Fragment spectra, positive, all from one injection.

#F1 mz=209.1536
57.071 (17, C4H9+), 91.054 (3, C7H7+), 93.070 (5, C7H9+), 97.029 (3, C5H5O2+), 107.086 (8, C8H11+), 111.044 (3, C6H7O2+ loss of C7H14), 117.959 (4), 121.065 (4, C8H9O+ loss of C5H12O), 121.101 (5, C9H13+ loss of C4H8O2), 125.096 (5, C8H13O+ loss of C5H8O), 135.081 (9, C9H11O+ loss of C4H10O), 135.117 (4, C10H15+ loss of C3H6O2), 145.101 (3, C11H13+ loss of C2H8O2), 149.096 (7, C10H13O+ loss of C3H8O), 149.132 (4, C11H17+ loss of C2H4O2), 153.091 (28, C9H13O2+ loss of C4H8), 163.112 (4, C11H15O+ loss of C2H6O), 177.090 (3), 181.101 (4), 191.143 (3, C13H19O+ loss of H2O), 194.109 (5), 209.153 (100, C13H21O2+ precursor)
ID: The ion is C13H21O2+. Estimated probability 1.00. It comes off at 6.7 min.

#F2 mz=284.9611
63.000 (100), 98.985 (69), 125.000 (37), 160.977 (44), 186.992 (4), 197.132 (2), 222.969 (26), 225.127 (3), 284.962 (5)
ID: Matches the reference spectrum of Tris(2-chloroethyl) phosphate. Formula C6H12Cl3O4P, ion [M+H]+, structure O=P(OCCCl)(OCCCl)OCCCl. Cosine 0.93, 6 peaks. It comes off at 6.7 min.

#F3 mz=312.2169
57.071 (11, C4H9+), 74.097 (100, C4H12N+), 217.826 (11), 303.328 (2)
ID: The ion is C17H30NO4+. Estimated probability 1.00. It comes off at 6.7 min.
Structure candidates for C17H26O4 [M+NH4]+, most likely first: Embelin, CCCCCCCCCCCC1=C(O)C(=O)C=C(O)C1=O (30%); other (70%)

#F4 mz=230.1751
57.034 (7, C3H5O+), 69.071 (24, C5H9+), 72.937 (8), 81.071 (10, C6H9+), 93.070 (11, C7H9+), 97.065 (11, C6H9O+), 107.086 (11, C8H11+), 111.117 (7, C8H15+), 130.979 (27), 135.117 (52, C10H15+ loss of C2H9NO3), 146.974 (27), 148.990 (38), 152.143 (20, C10H18N+ loss of C2H6O3), 153.127 (32, C10H17O+ loss of C2H7NO2), 163.111 (9, C11H15O+ loss of CH9NO2), 164.985 (9), 170.153 (10, C10H20NO+ loss of C2H4O2), 187.006 (10), 198.149 (100, C11H20NO2+ loss of CH4O), 205.016 (51), 207.032 (32), 217.994 (25)
ID: The ion is C12H24NO3+. Estimated probability 1.00. It comes off at 6.8 min.

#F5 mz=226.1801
55.055 (29, C4H7+), 57.071 (24, C4H9+), 67.055 (22, C5H7+), 69.070 (34, C5H9+), 71.086 (13, C5H11+), 81.070 (60, C6H9+), 83.086 (69, C6H11+), 93.070 (23, C7H9+), 95.086 (52, C7H11+), 97.065 (15, C6H9O+), 97.102 (42, C7H13+), 100.076 (15, C5H10NO+), 107.086 (36, C8H11+), 111.081 (15, C7H11O+), 121.101 (32, C9H13+), 124.112 (15, C8H14N+), 163.148 (54, C12H19+ loss of CH5NO2), 173.132 (15, C13H17+ loss of 2 H2O + NH3), 180.175 (100, C12H22N+ loss of CH2O2), 181.159 (18, C12H21O+ loss of CH3NO), 198.185 (16, C12H24NO+ loss of CO), 226.180 (91, C13H24NO2+ precursor)
ID: The ion is C13H24NO2+. Estimated probability 1.00. It comes off at 6.8 min.
Structure candidates, most likely first: 13-amino-13-oxotridecanoic acid, NC(=O)CCCCCCCCCCCC(=O)O as [M+H-H2O]+ (in silico) (9%); azacyclotetradecane-2,14-dione, O=C1CCCCCCCCCCCC(=O)N1 as [M+H]+ (3%); 12-(methylamino)-12-oxododecanoic acid, CNC(=O)CCCCCCCCCCC(=O)O as [M+H-H2O]+ (3%); other (85%)

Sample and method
Source given for the study: environmental samples
Mass spectrometer: Q Exactive
Preparation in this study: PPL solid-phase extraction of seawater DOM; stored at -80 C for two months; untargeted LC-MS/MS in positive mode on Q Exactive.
Method: LC-MS/MS positive mode, Q Exactive
Material: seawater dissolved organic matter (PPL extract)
Setting: shipboard incubation experiment
Project: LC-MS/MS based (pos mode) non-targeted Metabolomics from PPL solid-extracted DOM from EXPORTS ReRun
Keywords: dom, EXPORTS, Marine Metabolomics
MassIVE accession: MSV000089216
